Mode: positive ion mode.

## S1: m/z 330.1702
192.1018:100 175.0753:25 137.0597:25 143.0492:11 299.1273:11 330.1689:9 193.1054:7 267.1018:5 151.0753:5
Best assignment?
Neutral formula C19H23NO4 ([M+H]+); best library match Reticuline, SMILES COc1ccc(CC2c3cc(O)c(OC)cc3CCN2C)cc1O. Observed at 1.7 min.
Annotated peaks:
- m/z 330.1689 C19H24NO4+ (precursor)
- m/z 299.1273 C18H19O4+ (CH5N lost)
- m/z 267.1018 C17H15O3+ (C2H9NO lost)
- m/z 192.1018 C11H14NO2+ from *C1c2cc(O)c(OC)cc2CCN1C
- m/z 175.0753 C11H11O2+ (C8H13NO2 lost)
- m/z 151.0753 C9H11O2+ (C10H13NO2 lost)
- m/z 143.0492 C10H7O+ (C9H17NO3 lost)
- m/z 137.0597 C8H9O2+ from *Cc1ccc(OC)c(O)c1

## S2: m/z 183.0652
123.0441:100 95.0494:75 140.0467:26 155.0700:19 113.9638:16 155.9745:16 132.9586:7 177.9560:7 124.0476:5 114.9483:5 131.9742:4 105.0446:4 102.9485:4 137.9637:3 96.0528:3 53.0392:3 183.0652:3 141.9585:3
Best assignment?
C9H10O4, seen as [M+H]+. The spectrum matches Syringaldehyde, COc1cc(C=O)cc(OC)c1O (MSI level 2). Observed at 2.0 min.
Annotated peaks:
- m/z 183.0652 C9H11O4+ (precursor)
- m/z 155.0700 C8H11O3+ (CO lost)
- m/z 140.0467 C7H8O3+•
- m/z 123.0441 C7H7O2+ (C2H4O2 lost)
- m/z 95.0494 C6H7O+ (C3H4O3 lost)
- m/z 53.0392 C4H5+ (C5H6O4 lost)

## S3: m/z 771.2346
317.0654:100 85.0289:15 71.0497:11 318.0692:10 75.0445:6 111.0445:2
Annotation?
C34H42O20, [M+H]+, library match (level 2). SMILES COc1c(O)cc2oc(-c3ccc(O)cc3)c(OC3OC(COC4OC(C)C(O)C(O)C4O)C(O)C(O)C3OC3OC(C)C(O)C(O)C3O)c(=O)c2c1O Could also be Xanthorhamnin (COc1cc(O)c2c(=O)c(OC3OC(COC4OC(C)C(O)C(OC5OC(C)C(O)C(O)C5O)C4O)C(O)C(O)C3O)c(-c3ccc(O)c(O)c3)oc2c1). Observed at 2.0 min.
Annotated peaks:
- m/z 317.0654 C16H13O7+
- m/z 111.0445 C6H7O2+
- m/z 85.0289 C4H5O2+
- m/z 75.0445 C3H7O2+
- m/z 71.0497 C4H7O+

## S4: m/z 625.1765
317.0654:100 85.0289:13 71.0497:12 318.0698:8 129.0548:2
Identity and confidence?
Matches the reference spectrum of isorhamnetin-3-O-rutinoside. Formula C28H32O16, ion [M+H]+, structure O1C(COC2OC(C)C(O)C(O)C2O)C(O)C(O)C(O)C1Oc1c(-c2ccc(O)c(OC)c2)oc2cc(O)cc(O)c2c1=O. Isomers are not excluded. Observed at 2.1 min.
Annotated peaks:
- m/z 317.0654 C16H13O7+
- m/z 129.0548 C6H9O3+
- m/z 85.0289 C4H5O2+
- m/z 71.0497 C4H7O+

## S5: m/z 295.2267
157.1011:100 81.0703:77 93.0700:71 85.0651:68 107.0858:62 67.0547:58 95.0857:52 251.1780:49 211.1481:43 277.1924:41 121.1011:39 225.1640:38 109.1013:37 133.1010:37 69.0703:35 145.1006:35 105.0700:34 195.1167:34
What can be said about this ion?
No confident match or formula. Observed at 3.6 min.

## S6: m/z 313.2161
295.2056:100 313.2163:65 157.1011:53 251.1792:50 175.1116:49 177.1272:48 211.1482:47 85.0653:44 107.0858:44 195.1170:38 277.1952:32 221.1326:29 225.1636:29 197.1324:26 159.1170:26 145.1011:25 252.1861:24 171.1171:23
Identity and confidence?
Formula C21H28O2, ion [M+H]+. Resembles Dydrogesterone (CC(=O)C1CCC2C3=CC=C4CC(=O)CCC4(C)C3CCC12C) but not peak for peak; possibly an isomer. Alternative with the same formula: CC(=O)C1CCC2C3C=CC4=CC(=O)CCC4(C)C3CCC12C. Observed at 3.7 min.
Annotated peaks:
- m/z 313.2163 C21H29O2+ (precursor)
- m/z 295.2056 C21H27O+ (H2O lost)
- m/z 277.1952 C21H25+ (2 H2O lost)
- m/z 251.1792 C19H23+ (C2H6O2 lost)
- m/z 225.1636 C17H21+ (C4H8O2 lost)
- m/z 211.1482 C16H19+ (C5H10O2 lost)
- m/z 197.1324 C15H17+ (C6H12O2 lost)
- m/z 195.1170 C15H15+ (C6H14O2 lost)
- m/z 175.1116 C12H15O+ (C9H14O lost)
- m/z 171.1171 C13H15+ (C8H14O2 lost)
- m/z 157.1011 C12H13+ (C9H16O2 lost)
- m/z 107.0858 C8H11+
- m/z 85.0653 C5H9O+

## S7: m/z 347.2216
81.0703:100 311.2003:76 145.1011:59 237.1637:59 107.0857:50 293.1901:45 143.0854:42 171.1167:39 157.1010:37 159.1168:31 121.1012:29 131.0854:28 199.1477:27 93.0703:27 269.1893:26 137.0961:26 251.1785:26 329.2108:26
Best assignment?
C21H30O4, [M+H]+: Corticosterone or an isomer (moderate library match). CC12CCC(=O)C=C1CCC1C2C(O)CC2(C)C(C(=O)CO)CCC12. Observed at 3.8 min.
Annotated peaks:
- m/z 329.2108 C21H29O3+ (H2O lost)
- m/z 311.2003 C21H27O2+ (2 H2O lost)
- m/z 293.1901 C21H25O+ (3 H2O lost)
- m/z 269.1893 C19H25O+ (C2H6O3 lost)
- m/z 171.1167 C13H15+ (C8H16O4 lost)
- m/z 157.1010 C12H13+ (C9H18O4 lost)
- m/z 143.0854 C11H11+
- m/z 131.0854 C10H11+
- m/z 107.0857 C8H11+
- m/z 93.0703 C7H9+
- m/z 81.0703 C6H9+

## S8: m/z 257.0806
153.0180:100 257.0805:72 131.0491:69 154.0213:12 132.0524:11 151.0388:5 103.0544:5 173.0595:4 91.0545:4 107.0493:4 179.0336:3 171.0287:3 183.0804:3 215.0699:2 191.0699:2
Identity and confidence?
Neutral formula C15H12O4 ([M+H]+); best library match Pinocembrin, SMILES c1(O)cc(O)cc2c1C(=O)CC(c1ccccc1)O2. Observed at 4.2 min.
Annotated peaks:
- m/z 257.0805 C15H13O4+ (precursor)
- m/z 215.0699 C13H11O3+ (C2H2O lost)
- m/z 179.0336 C9H7O4+ from *C1CC(=O)c2c(O)cc(O)cc2O1
- m/z 173.0595 C11H9O2+ (C4H4O2 lost)
- m/z 153.0180 C7H5O4+ (C8H8 lost)
- m/z 151.0388 C8H7O3+ (C7H6O lost)
- m/z 131.0491 C9H7O+ (C6H6O3 lost)
- m/z 107.0493 C7H7O+ (C8H6O3 lost)
- m/z 103.0544 C8H7+ (C7H6O4 lost)
- m/z 91.0545 C7H7+ benzyl/tropylium

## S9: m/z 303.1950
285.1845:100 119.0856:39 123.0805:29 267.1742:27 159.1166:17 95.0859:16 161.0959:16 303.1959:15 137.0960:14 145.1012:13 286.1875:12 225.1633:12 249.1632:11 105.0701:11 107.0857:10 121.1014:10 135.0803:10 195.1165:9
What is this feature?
[M+H]+ of C19H26O3. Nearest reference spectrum 4-Androsten-11beta-ol-3,17-dione, CC12CC(O)C3C(CCC4=CC(=O)CCC43C)C1CCC2=O; the fit is partial, so an isomer is as likely. Observed at 4.9 min.
Annotated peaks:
- m/z 303.1959 C19H27O3+ (precursor)
- m/z 285.1845 C19H25O2+ (H2O lost)
- m/z 267.1742 C19H23O+ (2 H2O lost)
- m/z 249.1632 C19H21+ (3 H2O lost)
- m/z 161.0959 C11H13O+ (C8H14O2 lost)
- m/z 135.0803 C9H11O+ (C10H16O2 lost)
- m/z 123.0805 C8H11O+ (C11H16O2 lost)
- m/z 119.0856 C9H11+ (C10H16O3 lost)
- m/z 107.0857 C8H11+ (C11H16O3 lost)
- m/z 105.0701 C8H9+ (C11H18O3 lost)
- m/z 95.0859 C7H11+

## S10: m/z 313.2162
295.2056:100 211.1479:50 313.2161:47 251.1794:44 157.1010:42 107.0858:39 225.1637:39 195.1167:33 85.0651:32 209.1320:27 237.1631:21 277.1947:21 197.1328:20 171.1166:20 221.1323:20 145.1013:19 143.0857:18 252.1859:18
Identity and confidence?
Tentative: dydrogesterone (C21H28O2, [M+H]+), CC(=O)C1CCC2C3C=CC4=CC(=O)CCC4(C)C3CCC12C, or a close isomer. The spectrum does not separate it from CC(=O)C1CCC2C3=CC=C4CC(=O)CCC4(C)C3CCC12C. Observed at 5.2 min.
Annotated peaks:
- m/z 313.2161 C21H29O2+ (precursor)
- m/z 295.2056 C21H27O+ (H2O lost)
- m/z 277.1947 C21H25+ (2 H2O lost)
- m/z 237.1631 C18H21+ (C3H8O2 lost)
- m/z 211.1479 C16H19+ (C5H10O2 lost)
- m/z 209.1320 C16H17+ (C5H12O2 lost)
- m/z 197.1328 C15H17+ (C6H12O2 lost)
- m/z 195.1167 C15H15+ (C6H14O2 lost)
- m/z 171.1166 C13H15+ (C8H14O2 lost)
- m/z 157.1010 C12H13+ (C9H16O2 lost)
- m/z 143.0857 C11H11+ (C10H18O2 lost)
- m/z 107.0858 C8H11+
- m/z 85.0651 C5H9O+

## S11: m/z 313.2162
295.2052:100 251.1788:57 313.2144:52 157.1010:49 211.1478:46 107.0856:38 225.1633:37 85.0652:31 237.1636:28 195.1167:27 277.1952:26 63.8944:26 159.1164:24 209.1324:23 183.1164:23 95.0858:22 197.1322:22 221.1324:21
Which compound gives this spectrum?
Tentative: dydrogesterone (C21H28O2, [M+H]+), CC(=O)C1CCC2C3C=CC4=CC(=O)CCC4(C)C3CCC12C, or a close isomer. Could also be CC(=O)C1CCC2C3=CC=C4CC(=O)CCC4(C)C3CCC12C. Observed at 5.9 min.
Annotated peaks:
- m/z 313.2144 C21H29O2+ (precursor)
- m/z 295.2052 C21H27O+ (H2O lost)
- m/z 277.1952 C21H25+ (2 H2O lost)
- m/z 237.1636 C18H21+ (C3H8O2 lost)
- m/z 211.1478 C16H19+ (C5H10O2 lost)
- m/z 209.1324 C16H17+ (C5H12O2 lost)
- m/z 197.1322 C15H17+ (C6H12O2 lost)
- m/z 195.1167 C15H15+ (C6H14O2 lost)
- m/z 183.1164 C14H15+ (C7H14O2 lost)
- m/z 157.1010 C12H13+ (C9H16O2 lost)
- m/z 107.0856 C8H11+
- m/z 95.0858 C7H11+
- m/z 85.0652 C5H9O+

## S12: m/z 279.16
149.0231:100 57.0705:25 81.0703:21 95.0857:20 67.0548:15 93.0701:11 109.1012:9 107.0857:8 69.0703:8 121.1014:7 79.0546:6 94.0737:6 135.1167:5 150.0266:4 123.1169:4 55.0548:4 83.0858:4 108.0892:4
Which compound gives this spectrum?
Tentative: Dibutyl phthalate (C16H22O4, [M+H]+), CCCCOC(=O)c1ccccc1C(=O)OCCCC, or a close isomer. Observed at 6.1 min.
Annotated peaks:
- m/z 149.0231 C8H5O3+ (C8H18O lost)
- m/z 123.1169 C9H15+ (C7H8O4 lost)
- m/z 109.1012 C8H13+ (C8H10O4 lost)
- m/z 95.0857 C7H11+ (C9H12O4 lost)
- m/z 93.0701 C7H9+ (C9H14O4 lost)
- m/z 81.0703 C6H9+ (C10H14O4 lost)
- m/z 69.0703 C5H9+
- m/z 67.0548 C5H7+
- m/z 55.0548 C4H7+

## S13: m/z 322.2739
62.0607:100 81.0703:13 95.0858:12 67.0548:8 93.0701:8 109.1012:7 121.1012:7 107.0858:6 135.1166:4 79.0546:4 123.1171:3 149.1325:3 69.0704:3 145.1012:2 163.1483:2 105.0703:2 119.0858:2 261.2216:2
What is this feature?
C20H35NO2, seen as [M+H]+: NAE 18:3. Observed at 6.1 min.
Annotated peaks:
- m/z 261.2216 C18H29O+ (C2H7NO lost)
- m/z 163.1483 C12H19+ (C8H17NO2 lost)
- m/z 149.1325 C11H17+ (C9H19NO2 lost)
- m/z 123.1171 C9H15+ (C11H21NO2 lost)
- m/z 119.0858 C9H11+
- m/z 109.1012 C8H13+
- m/z 107.0858 C8H11+
- m/z 105.0703 C8H9+
- m/z 95.0858 C7H11+
- m/z 93.0701 C7H9+
- m/z 81.0703 C6H9+
- m/z 79.0546 C6H7+
- m/z 69.0704 C5H9+
- m/z 67.0548 C5H7+
- m/z 62.0607 C2H8NO+

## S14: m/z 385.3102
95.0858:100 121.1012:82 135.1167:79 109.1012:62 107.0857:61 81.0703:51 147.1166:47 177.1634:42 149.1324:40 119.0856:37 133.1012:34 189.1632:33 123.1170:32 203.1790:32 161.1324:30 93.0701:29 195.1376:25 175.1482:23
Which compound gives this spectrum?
Putatively Obeticholic acid (C26H44O4, [M+H-2H2O]+): C12CC(O)CCC1(C)C1CCC3(C)C(C(C)CCC(=O)O)CCC3C1C(O)C2CC. Observed at 6.1 min.
Annotated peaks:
- m/z 203.1790 C15H23+ (C11H18O2 lost)
- m/z 195.1376 C12H19O2+ (C14H22 lost)
- m/z 189.1632 C14H21+ (C12H20O2 lost)
- m/z 177.1634 C13H21+
- m/z 175.1482 C13H19+
- m/z 161.1324 C12H17+
- m/z 149.1324 C11H17+
- m/z 123.1170 C9H15+
- m/z 119.0856 C9H11+
- m/z 109.1012 C8H13+
- m/z 107.0857 C8H11+
- m/z 95.0858 C7H11+
- m/z 93.0701 C7H9+
- m/z 81.0703 C6H9+

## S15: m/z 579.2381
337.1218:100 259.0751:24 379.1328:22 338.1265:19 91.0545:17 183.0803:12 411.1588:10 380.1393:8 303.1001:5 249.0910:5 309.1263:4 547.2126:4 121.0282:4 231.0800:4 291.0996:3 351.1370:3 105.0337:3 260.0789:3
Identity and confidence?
No annotation. Observed at 6.1 min.

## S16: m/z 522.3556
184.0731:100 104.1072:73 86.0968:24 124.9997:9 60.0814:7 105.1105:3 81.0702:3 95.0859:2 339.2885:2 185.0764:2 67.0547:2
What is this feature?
LPC 18:1, C26H52NO7P, [M+H]+; lysophosphatidylcholine by its class-specific fragments. Observed at 6.3 min.
Annotated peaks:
- m/z 184.0731 C5H15NO4P+
- m/z 124.9997 C2H6O4P+
- m/z 104.1072 C5H14NO+
- m/z 86.0968 C5H12N+
- m/z 60.0814 C3H10N+

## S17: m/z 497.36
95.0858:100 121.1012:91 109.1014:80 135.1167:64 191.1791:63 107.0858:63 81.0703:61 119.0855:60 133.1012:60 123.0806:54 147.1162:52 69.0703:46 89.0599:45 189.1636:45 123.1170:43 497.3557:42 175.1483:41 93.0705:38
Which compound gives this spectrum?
Level 2: 3-O-acetyl-11-hydroxy-beta-boswellic acid | C32H50O5 | [M+H-H2O]+ | CC(=O)OC1CCC2(C)C(CCC3(C)C2C(O)C=C2C4C(C)C(C)CCC4(C)CCC23C)C1(C)C(=O)O. Observed at 6.8 min.
Annotated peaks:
- m/z 175.1483 C13H19+
- m/z 123.1170 C9H15+
- m/z 119.0855 C9H11+
- m/z 109.1014 C8H13+
- m/z 107.0858 C8H11+
- m/z 95.0858 C7H11+
- m/z 93.0705 C7H9+
- m/z 81.0703 C6H9+
- m/z 69.0703 C5H9+

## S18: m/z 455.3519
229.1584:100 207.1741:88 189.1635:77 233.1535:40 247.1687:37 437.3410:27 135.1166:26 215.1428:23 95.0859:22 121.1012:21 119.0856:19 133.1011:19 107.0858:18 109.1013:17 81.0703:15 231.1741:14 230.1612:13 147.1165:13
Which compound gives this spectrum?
Tentative: 3-Hydroxy-11-ursen-28,13-olide (C30H46O3, [M+H]+), CC1CCC23CCC4(C)C5(C)CCC6C(C)(C)C(O)CCC6(C)C5C=CC4(OC2=O)C3C1C, or a close isomer. The spectrum does not separate it from CC(=CCCC(C)C1CCC2(C)C3=CCC4C(C)(C)C(=O)CCC4(C)C3CCC12C)C(=O)O. Observed at 6.9 min.
Annotated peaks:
- m/z 437.3410 C30H45O2+ (H2O lost)
- m/z 247.1687 C16H23O2+
- m/z 229.1584 C16H21O+
- m/z 207.1741 C14H23O+
- m/z 189.1635 C14H21+
- m/z 119.0856 C9H11+
- m/z 109.1013 C8H13+
- m/z 107.0858 C8H11+
- m/z 95.0859 C7H11+
- m/z 81.0703 C6H9+

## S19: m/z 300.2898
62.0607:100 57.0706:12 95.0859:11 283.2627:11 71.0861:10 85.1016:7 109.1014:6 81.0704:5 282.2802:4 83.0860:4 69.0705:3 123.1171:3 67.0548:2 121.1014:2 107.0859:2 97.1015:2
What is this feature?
[M+H]+ of Palmitoylethanolamide (C18H37NO2); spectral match. CCCCCCCCCCCCCCCC(=O)NCCO The spectrum does not place double bonds or branches. Observed at 6.9 min.
Annotated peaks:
- m/z 283.2627 C18H35O2+ (NH3 lost)
- m/z 282.2802 C18H36NO+ (H2O lost)
- m/z 123.1171 C9H15+ (C9H23NO2 lost)
- m/z 109.1014 C8H13+ (C10H25NO2 lost)
- m/z 97.1015 C7H13+
- m/z 95.0859 C7H11+
- m/z 85.1016 C6H13+
- m/z 83.0860 C6H11+
- m/z 81.0704 C6H9+
- m/z 71.0861 C5H11+
- m/z 69.0705 C5H9+
- m/z 67.0548 C5H7+
- m/z 62.0607 C2H8NO+
- m/z 57.0706 C4H9+

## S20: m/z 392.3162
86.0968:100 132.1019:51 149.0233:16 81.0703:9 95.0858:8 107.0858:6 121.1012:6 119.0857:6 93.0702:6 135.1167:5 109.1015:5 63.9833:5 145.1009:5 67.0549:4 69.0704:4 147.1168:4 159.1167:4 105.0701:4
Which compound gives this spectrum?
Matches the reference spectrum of FA 18:3 amide of leucine: C24H41NO3, ion [M+H]+. Observed at 7.0 min.
Annotated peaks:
- m/z 132.1019 C6H14NO2+
- m/z 119.0857 C9H11+
- m/z 109.1015 C8H13+
- m/z 107.0858 C8H11+
- m/z 105.0701 C8H9+
- m/z 95.0858 C7H11+
- m/z 93.0702 C7H9+
- m/z 86.0968 C5H12N+
- m/z 81.0703 C6H9+
- m/z 69.0704 C5H9+
- m/z 67.0549 C5H7+

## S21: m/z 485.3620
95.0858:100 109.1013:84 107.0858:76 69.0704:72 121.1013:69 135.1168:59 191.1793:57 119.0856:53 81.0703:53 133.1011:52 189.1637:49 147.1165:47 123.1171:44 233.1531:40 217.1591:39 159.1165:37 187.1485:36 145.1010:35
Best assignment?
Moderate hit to Methyl glycyrrhetinate, C12(C)CCC3(C)CCC(C)(C(=O)OC)CC3C1=CC(=O)C1C3(C)CCC(O)C(C)(C)C3CCC12C; C31H48O4 as [M+H]+. The formula is firmer than the structure. The spectrum does not separate it from COC(=O)C1(C)CCC2(C)CCC3(C)C(=C2C1)CC(=O)C1C2(C)CCC(O)C(C)(C)C2CCC13C. Observed at 7.2 min.
Annotated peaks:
- m/z 217.1591 C15H21O+
- m/z 189.1637 C14H21+
- m/z 187.1485 C14H19+
- m/z 123.1171 C9H15+
- m/z 119.0856 C9H11+
- m/z 109.1013 C8H13+
- m/z 107.0858 C8H11+
- m/z 95.0858 C7H11+
- m/z 81.0703 C6H9+
- m/z 69.0704 C5H9+

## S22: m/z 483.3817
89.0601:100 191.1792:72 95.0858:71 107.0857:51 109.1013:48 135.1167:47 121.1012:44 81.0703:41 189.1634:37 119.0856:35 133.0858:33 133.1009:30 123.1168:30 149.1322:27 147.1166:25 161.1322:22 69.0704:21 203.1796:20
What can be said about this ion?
Formula C32H50O3 ([M+H]+), rings plus double bonds: 8. No structure assigned. Observed at 7.2 min.
Annotated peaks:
- m/z 203.1796 C15H23+
- m/z 191.1792 C14H23+
- m/z 189.1634 C14H21+
- m/z 161.1322 C12H17+
- m/z 149.1322 C11H17+
- m/z 123.1168 C9H15+
- m/z 119.0856 C9H11+
- m/z 109.1013 C8H13+
- m/z 107.0857 C8H11+
- m/z 95.0858 C7H11+
- m/z 81.0703 C6H9+
- m/z 69.0704 C5H9+

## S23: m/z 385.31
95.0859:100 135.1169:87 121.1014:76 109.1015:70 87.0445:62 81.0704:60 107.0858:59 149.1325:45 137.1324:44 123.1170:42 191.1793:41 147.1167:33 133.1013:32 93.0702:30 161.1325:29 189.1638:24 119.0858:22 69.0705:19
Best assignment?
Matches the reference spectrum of Obeticholic acid. Formula C26H44O4, ion [M+H-2H2O]+, structure CCC1C(O)C2C3CCC(C(C)CCC(=O)O)C3(C)CCC2C2(C)CCC(O)CC12. Observed at 7.4 min.
Annotated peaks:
- m/z 191.1793 C14H23+ (C12H18O2 lost)
- m/z 189.1638 C14H21+ (C12H20O2 lost)
- m/z 161.1325 C12H17+
- m/z 149.1325 C11H17+
- m/z 137.1324 C10H17+
- m/z 123.1170 C9H15+
- m/z 119.0858 C9H11+
- m/z 109.1015 C8H13+
- m/z 107.0858 C8H11+
- m/z 95.0859 C7H11+
- m/z 93.0702 C7H9+
- m/z 81.0704 C6H9+

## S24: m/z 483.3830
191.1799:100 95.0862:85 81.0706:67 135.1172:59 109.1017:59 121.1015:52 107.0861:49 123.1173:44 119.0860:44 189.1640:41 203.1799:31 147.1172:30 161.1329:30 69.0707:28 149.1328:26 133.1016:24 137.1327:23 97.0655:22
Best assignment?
Formula only (level 4): C32H50O3, [M+H]+. Observed at 7.8 min.
Annotated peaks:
- m/z 203.1799 C15H23+
- m/z 191.1799 C14H23+
- m/z 189.1640 C14H21+
- m/z 161.1329 C12H17+
- m/z 149.1328 C11H17+
- m/z 137.1327 C10H17+
- m/z 123.1173 C9H15+
- m/z 119.0860 C9H11+
- m/z 109.1017 C8H13+
- m/z 107.0861 C8H11+
- m/z 97.0655 C6H9O+
- m/z 95.0862 C7H11+
- m/z 81.0706 C6H9+
- m/z 69.0707 C5H9+

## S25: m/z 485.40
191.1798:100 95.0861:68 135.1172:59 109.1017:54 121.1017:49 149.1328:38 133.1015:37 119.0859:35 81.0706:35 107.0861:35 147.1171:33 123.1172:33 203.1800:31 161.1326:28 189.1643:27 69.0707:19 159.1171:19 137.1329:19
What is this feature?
[M+H]+, C32H52O3, C12OCC3(CCC1(C)C)CCC1(C)C(CCC4C5(C)CCC(OC(C)=O)C(C)(C)C5CCC41C)C23, 4,5,9,9,13,20,20-heptamethyl-24-oxahexacyclo[17.3.2.0<1,18>.0<4,17>.0<5,14>.0< 8,13>]tetracos-10-yl acetate [level 2]. Observed at 7.8 min.
Annotated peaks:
- m/z 203.1800 C15H23+
- m/z 191.1798 C14H23+
- m/z 189.1643 C14H21+
- m/z 161.1326 C12H17+
- m/z 149.1328 C11H17+
- m/z 137.1329 C10H17+
- m/z 123.1172 C9H15+
- m/z 119.0859 C9H11+
- m/z 109.1017 C8H13+
- m/z 107.0861 C8H11+
- m/z 95.0861 C7H11+
- m/z 81.0706 C6H9+
- m/z 69.0707 C5H9+

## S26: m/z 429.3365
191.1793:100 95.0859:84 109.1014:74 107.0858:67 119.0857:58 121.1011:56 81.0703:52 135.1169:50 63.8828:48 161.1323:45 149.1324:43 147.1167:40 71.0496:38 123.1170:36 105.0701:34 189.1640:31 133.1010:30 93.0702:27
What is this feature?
Formula only (level 4): C28H44O3, [M+H]+. Observed at 7.8 min.
Annotated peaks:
- m/z 191.1793 C14H23+
- m/z 189.1640 C14H21+
- m/z 161.1323 C12H17+
- m/z 149.1324 C11H17+
- m/z 123.1170 C9H15+
- m/z 119.0857 C9H11+
- m/z 109.1014 C8H13+
- m/z 107.0858 C8H11+
- m/z 105.0701 C8H9+
- m/z 95.0859 C7H11+
- m/z 93.0702 C7H9+
- m/z 81.0703 C6H9+
- m/z 71.0496 C4H7O+

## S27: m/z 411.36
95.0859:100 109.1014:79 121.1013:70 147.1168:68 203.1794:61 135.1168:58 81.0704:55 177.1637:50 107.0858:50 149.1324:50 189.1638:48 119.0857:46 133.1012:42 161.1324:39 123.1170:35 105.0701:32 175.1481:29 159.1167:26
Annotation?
No confident match or formula. Observed at 7.9 min.

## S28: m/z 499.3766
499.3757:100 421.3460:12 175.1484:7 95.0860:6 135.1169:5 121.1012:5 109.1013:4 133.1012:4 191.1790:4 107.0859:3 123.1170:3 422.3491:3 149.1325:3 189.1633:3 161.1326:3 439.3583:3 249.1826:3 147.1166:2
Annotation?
Level 3: C32H50O4 | [M+H]+ | 2a-Acetoxy-3,22-stictandione or isomer | CC(=O)OC1CC2(C)C(CCC3(C)C2CCC2C4(C)CCC(C)(C)C(=O)C4CCC23C)C(C)(C)C1=O. Observed at 8.3 min.
Annotated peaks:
- m/z 499.3757 C32H51O4+ (precursor)
- m/z 439.3583 C30H47O2+ (C2H4O2 lost)
- m/z 421.3460 C30H45O+ (C2H6O3 lost)
- m/z 191.1790 C14H23+
- m/z 189.1633 C14H21+
- m/z 175.1484 C13H19+
- m/z 161.1326 C12H17+
- m/z 149.1325 C11H17+
- m/z 123.1170 C9H15+
- m/z 109.1013 C8H13+
- m/z 107.0859 C8H11+
- m/z 95.0860 C7H11+

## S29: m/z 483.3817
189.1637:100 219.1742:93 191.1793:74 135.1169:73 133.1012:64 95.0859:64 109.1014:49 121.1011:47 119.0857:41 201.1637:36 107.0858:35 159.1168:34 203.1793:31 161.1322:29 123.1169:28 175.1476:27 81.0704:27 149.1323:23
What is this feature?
Level 3: C32H50O3 | [M+H]+ | C=C(C)C1CCC2(COC(C)=O)CCC3(C)C(CCC4C5(C)CCC(=O)C(C)(C)C5CCC43C)C12 or isomer. Observed at 8.4 min.
Annotated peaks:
- m/z 203.1793 C15H23+
- m/z 201.1637 C15H21+
- m/z 189.1637 C14H21+
- m/z 175.1476 C13H19+
- m/z 161.1322 C12H17+
- m/z 149.1323 C11H17+
- m/z 123.1169 C9H15+
- m/z 119.0857 C9H11+
- m/z 109.1014 C8H13+
- m/z 107.0858 C8H11+
- m/z 95.0859 C7H11+
- m/z 81.0704 C6H9+

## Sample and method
Source: Euphorbiaceae
Acquired on: Q-Exactive Plus
Preparation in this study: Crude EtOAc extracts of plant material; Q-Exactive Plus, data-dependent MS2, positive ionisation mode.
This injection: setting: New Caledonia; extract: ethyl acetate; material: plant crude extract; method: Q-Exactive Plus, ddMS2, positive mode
Study: New Caledonian Euphorbiaceae part1
